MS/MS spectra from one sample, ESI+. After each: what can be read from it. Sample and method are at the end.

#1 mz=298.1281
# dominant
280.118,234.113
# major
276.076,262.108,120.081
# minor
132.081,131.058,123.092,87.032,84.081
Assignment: C14H20NO6+; most likely C14H19NO6 as [M+H]+. No structure assigned. Estimated probability 0.96. RT 32 s.
Ranked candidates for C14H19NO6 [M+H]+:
O=C(O)C(Cc1ccccc1)NCC(=O)C(O)C(O)CO, p=0.09
O=C(O)C(Cc1ccccc1)NCC1(O)OCC(O)C1O, p=0.06
other, p=0.85

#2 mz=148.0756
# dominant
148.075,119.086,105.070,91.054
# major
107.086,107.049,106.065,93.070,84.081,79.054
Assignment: Composition C9H10NO+; not identified further. Estimated probability 0.99. RT 212 s.

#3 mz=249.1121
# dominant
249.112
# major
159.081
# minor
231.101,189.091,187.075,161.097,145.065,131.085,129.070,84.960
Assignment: Composition C14H17O4+; not identified further. Estimated probability 1.00. RT 180 s.

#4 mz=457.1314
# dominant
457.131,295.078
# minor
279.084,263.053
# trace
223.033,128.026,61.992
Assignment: C18H26NaO12+; most likely C18H26O12 as [M+Na]+. No structure assigned. Class: Prenol lipids. Estimated probability 0.98. RT 139 s.
Ranked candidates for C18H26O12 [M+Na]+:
COC(=O)CC1C(C(=O)OC)=COC(OC2OC(CO)C(O)C(O)C2O)C1=CCO, p=0.40
other, p=0.60

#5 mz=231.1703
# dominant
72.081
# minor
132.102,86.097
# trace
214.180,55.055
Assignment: C11H23N2O3+; most likely C11H22N2O3 as [M+H]+. No structure assigned. Class: Carboxylic acids and derivatives. Estimated probability 0.99. RT 158 s.
Ranked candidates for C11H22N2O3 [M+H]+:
Valylleucine, CC(C)CC(NC(=O)C(N)C(C)C)C(=O)O, p=0.08
ValylIsoleucine, CCC(C)C(NC(=O)C(N)C(C)C)C(=O)O, p=0.05
other, p=0.87

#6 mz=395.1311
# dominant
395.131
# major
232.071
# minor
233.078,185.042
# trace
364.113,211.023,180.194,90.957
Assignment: [M+Na]+ of C17H24O9: Syringin, COc1cc(C=CCO)cc(OC)c1OC1OC(CO)C(O)C(O)C1O, or an isomer much like it. Class: Organooxygen compounds. Estimated probability 0.91. RT 123 s.
Ranked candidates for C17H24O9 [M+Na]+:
Syringin, COc1cc(C=CCO)cc(OC)c1OC1OC(CO)C(O)C(O)C1O, p=0.91
other, p=0.09

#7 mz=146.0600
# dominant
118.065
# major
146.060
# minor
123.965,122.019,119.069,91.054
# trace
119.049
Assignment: Composition C9H8NO+; not identified further. Class: Indoles and derivatives. Estimated probability 1.00. RT 180 s.

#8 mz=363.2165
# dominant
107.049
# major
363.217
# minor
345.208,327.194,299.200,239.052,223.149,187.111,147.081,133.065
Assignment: C21H31O5+; most likely C21H30O5 as [M+H]+. No structure assigned. Estimated probability 0.77. RT 209 s.
Ranked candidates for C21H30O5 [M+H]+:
CC1(CCCCCCCc2ccc(O)cc2)CC2(C)OC(=O)CC2OO1 (in silico), p=0.07
CC1=C(O)OOC(C)(CCCC(C)CCCCc2ccc(O)cc2)C1=O (in silico), p=0.03
other, p=0.90

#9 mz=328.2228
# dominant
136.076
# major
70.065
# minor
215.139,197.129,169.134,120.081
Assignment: C16H30N3O4+; most likely C16H29N3O4 as [M+H]+. No structure assigned. Estimated probability 0.96. RT 143 s.
Ranked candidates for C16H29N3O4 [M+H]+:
Pro-Val-Ile, CCC(C)C(NC(=O)C(NC(=O)C1CCCN1)C(C)C)C(=O)O, p=0.08
Diprotin B, CC(C)CC(NC(=O)C1CCCN1C(=O)C(N)C(C)C)C(=O)O, p=0.05
other, p=0.87

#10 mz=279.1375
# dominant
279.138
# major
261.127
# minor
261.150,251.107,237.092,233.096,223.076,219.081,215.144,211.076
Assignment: Composition C19H19O2+; not identified further. Estimated probability 0.99. RT 203 s.

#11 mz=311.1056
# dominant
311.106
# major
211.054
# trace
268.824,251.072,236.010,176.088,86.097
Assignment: Unassigned. RT 131 s.

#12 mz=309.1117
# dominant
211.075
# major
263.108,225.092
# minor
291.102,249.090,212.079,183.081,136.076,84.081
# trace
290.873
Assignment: Composition C19H17O4+; not identified further. Estimated probability 1.00. RT 170 s.

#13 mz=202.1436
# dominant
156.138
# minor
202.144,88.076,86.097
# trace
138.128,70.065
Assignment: C10H20NO3+; most likely C10H19NO3 as [M+H]+. No structure assigned. Class: Carboxylic acids and derivatives. Estimated probability 0.99. RT 27 s.
Ranked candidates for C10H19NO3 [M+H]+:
CC(=O)C(C)NC(CC(C)C)C(=O)O (in silico), p=0.08
CCC(C)C(NC(C)C(C)=O)C(=O)O (in silico), p=0.07
other, p=0.85

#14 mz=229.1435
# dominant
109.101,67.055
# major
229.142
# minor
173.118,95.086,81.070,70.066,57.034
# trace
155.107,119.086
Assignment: Ion C12H21O4+; neutral C12H20O4, RDBE 3; structure open. RT 193 s.

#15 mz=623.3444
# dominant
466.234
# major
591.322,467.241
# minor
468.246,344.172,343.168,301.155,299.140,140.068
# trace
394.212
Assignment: No annotation. RT 224 s.

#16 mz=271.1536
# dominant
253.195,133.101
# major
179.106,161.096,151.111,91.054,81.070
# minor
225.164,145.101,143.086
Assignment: Composition C14H23O5+; not identified further. Estimated probability 0.99. RT 221 s.

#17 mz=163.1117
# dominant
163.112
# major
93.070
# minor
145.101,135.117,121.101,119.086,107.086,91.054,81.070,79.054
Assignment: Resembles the [M+H-2H2O]+ spectrum of Dihydrojasmonic Acid (CCCCCC1C(=O)CCC1CC(=O)O, m/z 177.1274); the precursor differs by -CH2. (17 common, 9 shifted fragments) Ion formula C11H15O+. The scaffold is a hypothesis. RT 211 s.

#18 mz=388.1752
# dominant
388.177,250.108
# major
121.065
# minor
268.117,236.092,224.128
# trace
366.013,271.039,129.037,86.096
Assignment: Composition C21H26NO6+; not identified further. Estimated probability 0.90. RT 181 s.

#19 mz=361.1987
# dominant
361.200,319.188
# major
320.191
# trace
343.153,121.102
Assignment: Unassigned. RT 226 s.

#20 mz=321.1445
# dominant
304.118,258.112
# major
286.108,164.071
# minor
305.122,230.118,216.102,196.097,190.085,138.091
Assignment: Composition C16H21N2O5+; not identified further. Estimated probability 1.00. RT 215 s.

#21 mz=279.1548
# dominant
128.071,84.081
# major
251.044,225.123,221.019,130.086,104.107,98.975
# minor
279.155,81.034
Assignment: C11H23N2O6+; most likely C11H22N2O6 as [M+H]+. No structure assigned. Estimated probability 0.97. RT 15 s.
Ranked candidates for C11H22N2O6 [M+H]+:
NC(CCCCNCC(=O)C(O)C(O)CO)C(=O)O, p=0.48
NC(CCCCNCC1(O)OCC(O)C1O)C(=O)O, p=0.07
other, p=0.45

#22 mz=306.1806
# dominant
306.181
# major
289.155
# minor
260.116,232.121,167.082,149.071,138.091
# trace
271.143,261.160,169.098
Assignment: Tentative composition C16H24N3O3+. Estimated probability 0.86. RT 172 s.

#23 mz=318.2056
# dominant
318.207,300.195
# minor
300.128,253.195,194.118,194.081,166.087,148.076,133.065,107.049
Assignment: Composition C19H28NO3+; not identified further. Estimated probability 0.99. RT 195 s.

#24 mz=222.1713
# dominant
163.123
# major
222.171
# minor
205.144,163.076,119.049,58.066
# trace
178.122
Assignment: C11H20N5+; most likely C11H19N5 as [M+H]+. No structure assigned. Estimated probability 0.76. RT 131 s.

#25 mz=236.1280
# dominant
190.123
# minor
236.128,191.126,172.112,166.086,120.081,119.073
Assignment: C13H18NO3+; most likely C13H17NO3 as [M+H]+. No structure assigned. Estimated probability 0.96. RT 56 s.
Ranked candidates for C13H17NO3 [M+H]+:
CC(=O)C(C)NC(Cc1ccccc1)C(=O)O (in silico), p=0.19
other, p=0.81

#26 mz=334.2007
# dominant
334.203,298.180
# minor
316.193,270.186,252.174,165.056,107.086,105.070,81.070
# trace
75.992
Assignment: C19H28NO4+; most likely C19H27NO4 as [M+H]+. No structure assigned. Estimated probability 0.78. RT 189 s.
Ranked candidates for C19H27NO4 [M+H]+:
Drotebanol, COc1ccc2c(c1OC)C13CCN(C)C(C2)C1(O)CCC(O)C3, p=0.31
other, p=0.69

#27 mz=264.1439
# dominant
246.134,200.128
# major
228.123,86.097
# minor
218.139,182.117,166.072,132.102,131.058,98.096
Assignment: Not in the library, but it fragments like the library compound (CC(C)(C)C(N)C(=O)OCC(=O)C(O)C(O)C(O)CO) offset by -30.0106 = -CH2O. 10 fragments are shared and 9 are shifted. Ion C11H22NO6+, neutral C11H21NO6. The link is tentative. RT 22 s.

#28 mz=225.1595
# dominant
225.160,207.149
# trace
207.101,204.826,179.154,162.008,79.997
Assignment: C12H21N2O2+; most likely C12H20N2O2 as [M+H]+. No structure assigned. Estimated probability 0.94. RT 147 s.
Ranked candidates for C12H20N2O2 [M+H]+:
8-(1-methylimidazol-2-yl)octanoic acid, Cn1ccnc1CCCCCCCC(=O)O, p=0.15
other, p=0.85

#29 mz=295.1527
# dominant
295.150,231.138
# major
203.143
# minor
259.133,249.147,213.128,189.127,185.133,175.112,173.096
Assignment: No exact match. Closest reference: 8-hydroxy-4-(propan-2-ylidene)-10-oxatricyclo[7.2.1.01,5]dodecane-8-carboxylic acid, CC(C)=C1CCC23COC(C2)C(O)(C(=O)O)CCC13 ([M+H]+ 267.1591), shifted by +27.9949 (+CO). 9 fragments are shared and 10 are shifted. Ion C16H23O5+, neutral C16H22O5. The link is tentative. RT 213 s.

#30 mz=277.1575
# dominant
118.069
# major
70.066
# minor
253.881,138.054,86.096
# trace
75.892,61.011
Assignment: C12H25N2O3S+; most likely C12H24N2O3S as [M+H]+. No structure assigned. Class: Carboxylic acids and derivatives. Estimated probability 0.98. RT 127 s.

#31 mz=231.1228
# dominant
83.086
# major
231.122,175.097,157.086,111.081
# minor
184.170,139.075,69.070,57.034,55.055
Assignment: C11H19O5+; most likely C11H18O5 as [M+H]+. No structure assigned. Estimated probability 0.85. RT 161 s.
Ranked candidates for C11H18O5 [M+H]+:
8-(oxiran-2-ylmethoxy)-8-oxooctanoic acid, O=C(O)CCCCCCC(=O)OCC1CO1, p=0.29
other, p=0.71

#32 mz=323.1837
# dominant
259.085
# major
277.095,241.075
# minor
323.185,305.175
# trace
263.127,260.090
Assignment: No confident match or formula. RT 224 s.

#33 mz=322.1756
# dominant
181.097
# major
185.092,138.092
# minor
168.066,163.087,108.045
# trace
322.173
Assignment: Best formula C16H23N3O4 as [M+H]+; not identified further. RT 129 s.

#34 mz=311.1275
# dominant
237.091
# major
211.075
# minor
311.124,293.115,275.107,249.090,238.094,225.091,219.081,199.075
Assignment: Composition C19H19O4+; not identified further. Estimated probability 1.00. RT 193 s.

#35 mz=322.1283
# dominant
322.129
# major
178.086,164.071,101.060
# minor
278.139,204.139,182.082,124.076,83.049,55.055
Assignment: Composition C16H20NO6+; not identified further. Estimated probability 0.98. RT 169 s.

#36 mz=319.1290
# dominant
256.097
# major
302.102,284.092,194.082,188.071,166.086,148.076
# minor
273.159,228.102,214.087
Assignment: Composition C16H19N2O5+; not identified further. Estimated probability 0.98. RT 209 s.

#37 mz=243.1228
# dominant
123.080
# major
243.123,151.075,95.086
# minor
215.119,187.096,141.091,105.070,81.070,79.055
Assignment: Composition C12H19O5+; not identified further. Estimated probability 0.99. RT 146 s.

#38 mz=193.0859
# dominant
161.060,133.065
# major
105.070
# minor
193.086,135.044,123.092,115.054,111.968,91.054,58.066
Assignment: Sinapyl alcohol, C11H14O4, [M+H-H2O]+, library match (level 2). SMILES COc1cc(C=CCO)cc(OC)c1O Regioisomers cannot be ruled out by MS2. Compound class: Phenols. RT 161 s.

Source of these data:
Organism or sample type: Rattus norvegicus
Instrument: Q Exactive
Preparation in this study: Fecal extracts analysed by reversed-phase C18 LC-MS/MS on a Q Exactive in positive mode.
Setting: normal light-dark cycle
Treatment: control diet
Material: feces
Title: ONR Primary - Rat - fecal
Repository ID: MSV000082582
